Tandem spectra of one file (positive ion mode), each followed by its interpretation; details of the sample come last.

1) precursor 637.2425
main peaks, >10%	330.1159 [C12H21NNaO8+]; 298.0896 [C11H17NNaO7+]; 208.0581 [C8H11NNaO4+]
other peaks, <10%	258.0947 [C9H17NNaO6+]; 226.0685; 148.0369; 138.0550; 113.0212 [C3H6NaO3+]; 83.0110 [C2H4NaO2+]
Annotation?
The ion is C24H42N2NaO16+. Estimated probability 0.96. Observed at 3.2 min.

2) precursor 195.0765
main peaks, >10%	195.0764 [precursor]; 153.0659 [C7H9N2O2+ (C2H2O lost)]; 125.0711 [C6H9N2O+ (C3H2O2 lost)]; 70.0658 [C4H8N+]
other peaks, <10%	177.1021; 171.0764; 149.0796; 136.0474
Which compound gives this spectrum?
The ion is C9H11N2O3+. Estimated probability 1.00. Observed at 3.2 min.

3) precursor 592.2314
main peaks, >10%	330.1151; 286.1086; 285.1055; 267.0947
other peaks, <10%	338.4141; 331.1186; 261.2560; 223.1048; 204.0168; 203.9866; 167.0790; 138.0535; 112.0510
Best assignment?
Not annotated. Observed at 3.3 min.

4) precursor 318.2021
main peaks, >10%	199.1441 [C10H19N2O2+]; 185.1648 [C10H21N2O+]; 171.1491 [C9H19N2O+]; 86.0970 [C5H12N+]; 72.0814 [C4H10N+]
other peaks, <10%	300.1913; 229.1185; 219.1341; 213.1595 [C11H21N2O2+]; 201.1233 [C9H17N2O3+]; 201.0870 [C8H13N2O4+]; 197.1286; 173.0921 [C7H13N2O3+]; 155.0815; 120.0657; 118.0864; 102.0554 [C4H8NO2+]; 84.0450
What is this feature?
C14H28N3O5+; most likely C14H27N3O5 as [M+H]+. No structure assigned. Estimated probability 0.99. Observed at 3.3 min.

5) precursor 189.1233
main peaks, >10%	143.1180 [C7H15N2O+ (CH2O2 lost)]; 132.1020 [C6H14NO2+ (C2H3NO lost)]; 129.0742; 86.0970 [C5H12N+]; 75.0560 [C2H7N2O+]
other peaks, <10%	189.1234 [precursor]; 165.0211; 130.0499; 128.0707; 90.0555; 72.0815 [C4H10N+]; 72.0531; 71.0498
Identity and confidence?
C8H17N2O3+; most likely C8H16N2O3 as [M+H]+. No structure assigned. Estimated probability 0.96. Observed at 3.3 min.
Chance of each structure for C8H16N2O3 [M+H]+: Gly-Ile, CCC(C)C(NC(=O)CN)C(=O)O 15%; Gly-Leu, CC(C)CC(NC(=O)CN)C(=O)O 12%; none of these 73%

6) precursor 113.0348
main peaks, >10%	113.0348 [precursor]; 96.0084 [C4H2NO2+ (NH3 lost)]; 70.0294 [C3H4NO+ (HNCO lost)]
other peaks, <10%	95.0496; 95.0244 [C4H3N2O+ (H2O lost)]; 95.0133; 85.0653; 83.0497; 71.9409; 71.9299; 71.0498
What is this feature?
The ion is C4H5N2O2+. Estimated probability 1.00. Observed at 3.3 min.

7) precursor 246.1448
main peaks, >10%	229.1183 [C10H17N2O4+ (NH3 lost)]; 212.0917; 200.1396 [C9H18N3O2+ (CH2O2 lost)]; 187.1078 [C8H15N2O3+ (C2H5NO lost)]; 186.0914; 185.0835; 184.0757; 168.0809; 166.0863 [C9H12NO2+ (CH8N2O2 lost)]; 143.1179 [C7H15N2O+]; 141.1023 [C7H13N2O+]; 132.1020 [C6H14NO2+]; 115.0587; 114.0552 [C5H8NO2+]; 113.1076 [C6H13N2+]; 110.0240 [C5H4NO2+]; 87.0559 [C3H7N2O+]; 86.0970 [C5H12N+]
What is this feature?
C10H20N3O4+; most likely C10H19N3O4 as [M+H]+. No structure assigned. Estimated probability 0.94. Observed at 3.3 min.
Chance of each structure for C10H19N3O4 [M+H]+: Asparaginyl-Isoleucine, CCC(C)C(NC(=O)C(N)CC(N)=O)C(=O)O 18%; Asn-Leu, CC(C)CC(NC(=O)C(N)CC(N)=O)C(=O)O 4%; none of these 78%

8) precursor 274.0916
main peaks, >10%	274.0912 [precursor]; 256.0815 [C11H14NO6+ (H2O lost)]; 238.0709 [C11H12NO5+ (2 H2O lost)]; 226.0709 [C10H12NO5+ (CH4O2 lost)]; 192.0654 [C10H10NO3+ (CH6O4 lost)]; 164.0707 [C9H10NO2+]; 157.1337; 142.0499 [C6H8NO3+]; 130.0500 [C5H8NO3+]; 114.0553 [C5H8NO2+]; 109.0288 [C6H5O2+]; 97.0289 [C5H5O2+]; 86.0970 [C5H12N+]; 84.0450 [C4H6NO+]
other peaks, <10%	232.0816 [C9H14NO6+ (C2H2O lost)]; 154.0498 [C7H8NO3+]; 127.0392 [C6H7O3+]; 70.0659 [C4H8N+]
Best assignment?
The ion is C11H16NO7+. Likely class: Carboxylic acids and derivatives. Estimated probability 0.99. Observed at 3.4 min.
Chance of each structure for C11H17NO8 [M+H-H2O]+: N-Fructosyl pyroglutamate, O=C(O)C1CCC(=O)N1CC1(O)OC(CO)C(O)C1O 12%; O=C(O)C1CCC(=O)N1CC1(O)OCC(O)C(O)C1O 7%; O=C(CN1C(=O)CCC1C(=O)O)C(O)C(O)C(O)CO 4%; none of these 77%

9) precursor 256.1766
main peaks, >10%	256.1770 [precursor]; 239.1503 [C11H19N4O2+ (NH3 lost)]; 197.1286 [C10H17N2O2+ (CH5N3 lost)]; 169.1336 [C9H17N2O+ (C2H5N3O lost)]; 98.0605 [C5H8NO+]; 97.0289 [C5H5O2+]
other peaks, <10%	238.0718; 211.1413; 196.1447; 168.1497; 152.1070 [C9H14NO+]; 142.0504; 130.0500; 127.0868 [C6H11N2O+]; 124.1123 [C8H14N+]; 99.0921; 72.0815 [C4H10N+]; 70.0658
What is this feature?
C11H22N5O2+; most likely C11H21N5O2 as [M+H]+. No structure assigned. Estimated probability 0.99. Observed at 3.4 min.
Chance of each structure for C11H21N5O2 [M+H]+: CC(C)C1NC(=O)C(CCCNC(=N)N)NC1=O (in silico) 15%; none of these 85%

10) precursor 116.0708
main peaks, >10%	116.0709 [precursor]; 93.0371; 84.0450 [C4H6NO+ (CH4O lost)]; 70.0658 [C4H8N+ (CH2O2 lost)]
other peaks, <10%	110.9591; 99.0445 [C5H7O2+ (NH3 lost)]; 98.0605; 92.9486; 88.0762; 86.0042; 75.0267; 74.9382; 74.0607; 71.0691; 71.0498 [C4H7O+ (CH3NO lost)]
What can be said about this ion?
C5H10NO2+; most likely C5H9NO2 as [M+H]+. No structure assigned. Estimated probability 0.94. Observed at 3.4 min.
Chance of each structure for C5H9NO2 [M+H]+: 2-methoxy-3,4-dihydro-2H-pyrrol-5-ol, COC1CCC(O)=N1 12%; none of these 88%

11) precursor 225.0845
main peaks, >10%	225.0847 [precursor]; 182.0788 [C7H13NNaO3+ (HNCO lost)]
other peaks, <10%	207.1135; 207.0771; 197.1286; 179.1180; 179.0816; 164.0686 [C7H11NNaO2+ (CH3NO2 lost)]; 161.1076; 155.0813 [C7H11N2O2+ (CH3NaO2 lost)]; 137.0705 [C7H9N2O+ (CH5NaO3 lost)]; 110.0603 [C6H8NO+]; 96.0448 [C5H6NO+]; 86.0604 [C4H8NO+]; 84.0812 [C5H10N+]; 84.0448 [C4H6NO+]; 82.0657 [C5H8N+]; 70.0658 [C4H8N+]
What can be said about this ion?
The ion is C8H14N2NaO4+. Another ion of the same compound would help confirm this. Estimated probability 0.97. Observed at 3.4 min.

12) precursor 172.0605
main peaks, >10%	172.0605 [precursor]; 148.9770; 130.9665; 126.0551 [C6H8NO2+ (CH2O2 lost)]; 125.9611; 107.9508; 98.0605 [C5H8NO+ (C2H2O3 lost)]; 70.0658 [C4H8N+]
other peaks, <10%	154.0862; 154.0496 [C7H8NO3+ (H2O lost)]; 126.1280; 113.0599 [C6H9O2+ (CHNO2 lost)]; 112.0759; 89.9404; 88.0762 [C4H10NO+ (C3O3 lost)]; 86.0970; 84.0450 [C4H6NO+ (C3H4O3 lost)]; 71.9300
Best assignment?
The ion is C7H10NO4+. Estimated probability 0.97. Observed at 3.4 min.

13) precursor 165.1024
main peaks, >10%	149.1060; 149.0711 [C8H9N2O+ (CH4 lost)]; 149.0597; 139.0865 [C7H11N2O+ (C2H2 lost)]; 125.0707 [C6H9N2O+ (C3H4 lost)]; 121.0652 [C8H9O+ (CH4N2 lost)]; 107.0856 [C8H11+ (CH2N2O lost)]; 84.9602; 70.0658 [C4H8N+ (C5H5NO lost)]
other peaks, <10%	139.0503; 135.0917 [C8H11N2+ (CH2O lost)]; 125.0609; 121.0844; 121.0768 [C7H9N2+ (C2H4O lost)]; 95.0495 [C6H7O+ (C3H6N2 lost)]; 93.0703 [C7H9+ (C2H4N2O lost)]; 81.0704 [C6H9+ (C3H4N2O lost)]; 79.0548 [C6H7+ (C3H6N2O lost)]
Identity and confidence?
The ion is C9H13N2O+. Estimated probability 0.99. Observed at 3.4 min.

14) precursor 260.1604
main peaks, >10%	243.1339 [C11H19N2O4+ (NH3 lost)]; 242.1498 [C11H20N3O3+ (H2O lost)]; 197.1285 [C10H17N2O2+ (CH5NO2 lost)]; 171.1128 [C8H15N2O2+ (C3H7NO2 lost)]; 143.1179 [C7H15N2O+]; 132.1020 [C6H14NO2+]; 86.0970 [C5H12N+]; 84.0450 [C4H6NO+]; 83.0610 [C4H7N2+]; 75.0560 [C2H7N2O+]
other peaks, <10%	260.1601 [precursor]; 225.1234; 196.1445 [C10H18N3O+ (CH2O2 + H2O lost)]; 184.0802; 141.0659; 129.1025; 129.0660; 101.0713 [C4H9N2O+]
Which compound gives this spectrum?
C11H22N3O4+; most likely C11H21N3O4 as [M+H]+. No structure assigned. Estimated probability 0.99. Observed at 3.5 min.
Chance of each structure for C11H21N3O4 [M+H]+: Gln-Ile, CCC(C)C(NC(=O)C(N)CCC(N)=O)C(=O)O 13%; Gln-Leu, CC(C)CC(NC(=O)C(N)CCC(N)=O)C(=O)O 4%; none of these 83%

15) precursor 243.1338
main peaks, >10%	243.1344 [precursor]; 197.1286 [C10H17N2O2+ (CH2O2 lost)]; 132.1021 [C6H14NO2+]; 129.0660 [C5H9N2O2+]; 121.0650 [C8H9O+]; 114.0553 [C5H8NO2+]; 86.0970 [C5H12N+]; 84.0450 [C4H6NO+]; 83.0610 [C4H7N2+]
other peaks, <10%	225.1230; 141.0660; 123.0555 [C6H7N2O+]; 102.0554 [C4H8NO2+]; 93.0705 [C7H9+]; 91.0546; 84.0815 [C5H10N+]; 72.0449 [C3H6NO+]; 70.0660 [C4H8N+]
Which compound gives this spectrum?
The ion is C11H19N2O4+. Estimated probability 1.00. Co-elutes with scan 14, which gives this ion as a fragment: possibly formed in the source. Observed at 3.5 min.

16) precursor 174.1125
main peaks, >10%	174.1127 [precursor]; 157.0861 [C8H13O3+ (NH3 lost)]; 156.1022 [C8H14NO2+ (H2O lost)]; 139.0754 [C8H11O2+ (H2O + NH3 lost)]; 128.1071 [C7H14NO+ (CH2O2 lost)]; 111.0808 [C7H11O+ (CH5NO2 lost)]
other peaks, <10%	156.0662; 148.9780; 138.9509; 128.0706 [C6H10NO2+ (C2H6O lost)]; 115.0869; 114.0914 [C6H12NO+ (C2H4O2 lost)]; 114.0553 [C5H8NO2+ (C3H8O lost)]; 108.9588; 93.0702 [C7H9+ (CH7NO3 lost)]; 90.9482; 84.0450 [C4H6NO+ (C4H10O2 lost)]; 72.9378
Annotation?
C8H16NO3+; most likely C8H15NO3 as [M+H]+. No structure assigned. Estimated probability 0.81. Observed at 3.5 min.

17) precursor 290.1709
main peaks, >10%	272.1603 [C12H22N3O4+ (H2O lost)]; 173.1285 [C8H17N2O2+]; 171.1128 [C8H15N2O2+]; 159.0764 [C6H11N2O3+]; 143.1180 [C7H15N2O+]; 120.0658 [C4H10NO3+]; 86.0970 [C5H12N+]
other peaks, <10%	233.9640; 215.1391; 201.1234; 187.1443; 177.0870 [C6H13N2O4+]; 138.0552; 130.0500; 128.1072; 102.0554; 75.0560 [C2H7N2O+]; 74.0607 [C3H8NO+]
Which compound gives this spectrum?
C12H24N3O5+; most likely C12H23N3O5 as [M+H]+. No structure assigned. Estimated probability 0.98. Observed at 3.5 min.
Chance of each structure for C12H23N3O5 [M+H]+: Gly-Ile-Thr, CCC(C)C(NC(=O)CN)C(=O)NC(C(=O)O)C(C)O 23%; Gly-Leu-Thr, CC(C)CC(NC(=O)CN)C(=O)NC(C(=O)O)C(C)O 5%; none of these 72%

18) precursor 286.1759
main peaks, >10%	213.1597 [C11H21N2O2+ (C2H3NO2 lost)]; 185.1649 [C10H21N2O+]; 175.1195; 86.0970 [C5H12N+]; 72.0814 [C4H10N+]; 70.0658 [C4H8N+]
other peaks, <10%	271.1758; 217.1445; 216.1421; 175.1077 [C7H15N2O3+]; 171.1498; 158.0929; 130.0866; 129.1023 [C6H13N2O+]; 116.0709 [C5H10NO2+]; 106.0869; 84.0814; 71.0691
Annotation?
The ion is C13H24N3O4+. Estimated probability 0.97. Observed at 3.5 min.

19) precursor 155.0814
main peaks, >10%	115.0869; 86.0970; 70.0658 [C4H8N+ (C3H3NO2 lost)]
other peaks, <10%	144.9661; 139.0864; 139.0501; 130.0500; 129.0920; 129.0703; 115.9641; 111.0920; 111.0808; 111.0446; 98.0605 [C5H8NO+ (C2H3NO lost)]; 97.0765; 97.0403; 86.0607; 72.0815
What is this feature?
The ion is C7H11N2O2+. Estimated probability 0.99. Observed at 3.5 min.

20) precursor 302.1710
main peaks, >10%	240.1342 [C11H18N3O3+ (C2H6O2 lost)]; 216.1426; 215.1389 [C10H19N2O3+ (C3H5NO2 lost)]; 186.0957; 185.0924 [C8H13N2O3+]; 183.1133 [C9H15N2O2+]; 172.0716 [C6H10N3O3+]; 158.1011; 157.0972 [C7H13N2O2+]; 155.0452 [C6H7N2O3+]; 127.0505 [C5H7N2O2+]; 117.0744; 116.0710 [C5H10NO2+]; 86.0970 [C5H12N+]; 72.0815 [C4H10N+]; 71.0691; 70.0658 [C4H8N+]
other peaks, <10%	173.0123
Identity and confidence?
C13H24N3O5+; most likely C13H23N3O5 as [M+H]+. No structure assigned. Estimated probability 0.96. Observed at 3.6 min.

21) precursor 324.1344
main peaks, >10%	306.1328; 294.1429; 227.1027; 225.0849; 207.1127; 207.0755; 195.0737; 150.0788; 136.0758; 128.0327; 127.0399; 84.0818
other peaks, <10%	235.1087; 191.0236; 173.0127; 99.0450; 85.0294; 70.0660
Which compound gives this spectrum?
Unknown. Observed at 3.6 min.

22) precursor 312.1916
main peaks, >10%	312.1916 [precursor]; 213.1233 [C10H17N2O3+ (*N1CCCC1C(=O)N1CCCC1C(=O)O)]; 197.1285 [C10H17N2O2+ (*C(=O)C1CCCN1C(=O)C(N)C(C)C)]; 169.1335 [C9H17N2O+ (*C1CCCN1C(=O)C(N)C(C)C)]; 123.0919; 116.0709 [C5H10NO2+ (*N1CCCC1C(=O)O)]; 72.0814 [C4H10N+ valine immonium]; 70.0658 [C4H8N+ pyrrolinium (proline/pyrrolidine immonium)]
other peaks, <10%	294.1159; 248.1112; 212.1397; 183.0855; 166.0585; 137.0791; 136.0758; 126.0552; 98.0605; 84.0448
Which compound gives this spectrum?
[M+H]+, C15H25N3O4, O=C(C(N)C(C)C)N1CCCC1C(=O)N1CCCC1C(=O)O, Val-pro-pro [level 2]. Observed at 3.6 min.

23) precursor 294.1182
main peaks, >10%	186.0761 [C8H12NO4+]; 168.0655 [C8H10NO3+]; 144.0655 [C6H10NO3+]; 138.0550 [C7H8NO2+]; 126.0551 [C6H8NO2+]; 84.0450 [C4H6NO+]
other peaks, <10%	276.1076 [C11H18NO7+ (H2O lost)]; 127.0391 [C6H7O3+]; 109.0287 [C6H5O2+]; 99.0443 [C5H7O2+]; 98.0605 [C5H8NO+]; 97.0289 [C5H5O2+]; 96.0448 [C5H6NO+]; 81.0340 [C5H5O+]
Annotation?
C11H19NO8, seen as [M+H]+. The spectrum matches N-Acetylmuramic Acid, CC(O)=NC1C(O)OC(CO)C(O)C1OC(C)C(=O)O (MSI level 2). Observed at 3.6 min.

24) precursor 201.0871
main peaks, >10%	155.0814 [C7H11N2O2+ (CH2O2 lost)]; 90.0555 [C3H8NO2+]; 86.0970 [C5H12N+]; 84.0450 [C4H6NO+]; 72.0814 [C4H10N+]
other peaks, <10%	201.0869 [precursor]; 184.0969; 183.1124; 173.1293; 159.1171; 159.0767; 155.1178; 149.0122; 145.1013; 130.0501; 127.0866 [C6H11N2O+ (C2H2O3 lost)]; 99.0559 [C4H7N2O+]; 70.0658 [C4H8N+]
Which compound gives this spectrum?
The ion is C8H13N2O4+. Estimated probability 1.00. Observed at 3.6 min.

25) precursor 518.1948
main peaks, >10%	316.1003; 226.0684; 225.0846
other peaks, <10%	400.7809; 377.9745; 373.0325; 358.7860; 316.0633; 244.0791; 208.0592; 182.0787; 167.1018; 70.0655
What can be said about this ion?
Not annotated. Observed at 3.6 min.

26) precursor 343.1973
main peaks, >10%	245.1132 [C10H17N2O5+ (C5H10N2 lost)]; 229.1379; 197.1277; 169.1337 [C9H17N2O+]; 117.1027 [C5H13N2O+]; 73.0848; 72.0815 [C4H10N+]; 70.0658 [C4H8N+]
other peaks, <10%	228.1336 [C10H18N3O3+]; 212.1114; 211.1079 [C10H15N2O3+]; 183.1487; 148.0603 [C5H10NO4+]; 118.1061; 116.0712 [C5H10NO2+]; 86.0971 [C5H12N+]; 84.0813; 84.0451 [C4H6NO+]
What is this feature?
C15H27N4O5+; most likely C15H26N4O5 as [M+H]+. No structure assigned. Estimated probability 0.97. Observed at 3.6 min.

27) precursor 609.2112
main peaks, >10%	317.1035 [C17H17O6+]; 316.1002 [C11H19NNaO8+]; 244.0793 [C8H15NNaO6+]; 226.0685 [C8H13NNaO5+]
other peaks, <10%	299.0930; 298.0911; 245.0824; 227.0718; 209.0615; 208.0585; 148.0369; 113.0214; 83.0110
Identity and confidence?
The ion is C22H38N2NaO16+. Estimated probability 0.98. Observed at 3.7 min.

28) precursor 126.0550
main peaks, >10%	126.0552 [precursor]; 108.0448 [C6H6NO+ (H2O lost)]; 84.9603; 84.0450 [C4H6NO+ (C2H2O lost)]; 80.0501 [C5H6N+ (CH2O2 lost)]
other peaks, <10%	120.9812; 109.0289; 107.9508; 102.9707; 99.0267; 98.0605 [C5H8NO+ (CO lost)]; 96.0449 [C5H6NO+ (CH2O lost)]; 84.0814; 81.0705; 81.0341; 70.0658
What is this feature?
The ion is C6H8NO2+. Estimated probability 0.95. Observed at 3.7 min.

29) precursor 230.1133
main peaks, >10%	230.1136 [precursor]; 184.1081 [C8H14N3O2+ (CH2O2 lost)]; 70.0658 [C4H8N+]
other peaks, <10%	212.1035 [C9H14N3O3+ (H2O lost)]; 200.0229; 159.0764 [C6H11N2O3+ (C3H5NO lost)]; 141.0658 [C6H9N2O2+ (C3H7NO2 lost)]; 139.0865 [C7H11N2O+ (C2H5NO3 lost)]; 127.0324; 126.0551 [C6H8NO2+]; 115.0869 [C5H11N2O+]; 113.0713 [C5H9N2O+]; 111.0444 [C6H7O2+]; 97.0764 [C5H9N2+]; 96.0812 [C6H10N+]; 90.0555 [C3H8NO2+]; 83.0498 [C5H7O+]; 71.0498 [C4H7O+]
Which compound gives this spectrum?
The ion is C9H16N3O4+. Estimated probability 0.99. Observed at 3.7 min.

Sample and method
Organism or sample type: Streptomyces sp. 11-1-2
MS platform: Q Exactive
Medium: yeast extract-malt extract-starch agar
Time: 14 days
Genotype: wild type
Strain: 11-1-2
Material: agar culture ethyl acetate extract
Data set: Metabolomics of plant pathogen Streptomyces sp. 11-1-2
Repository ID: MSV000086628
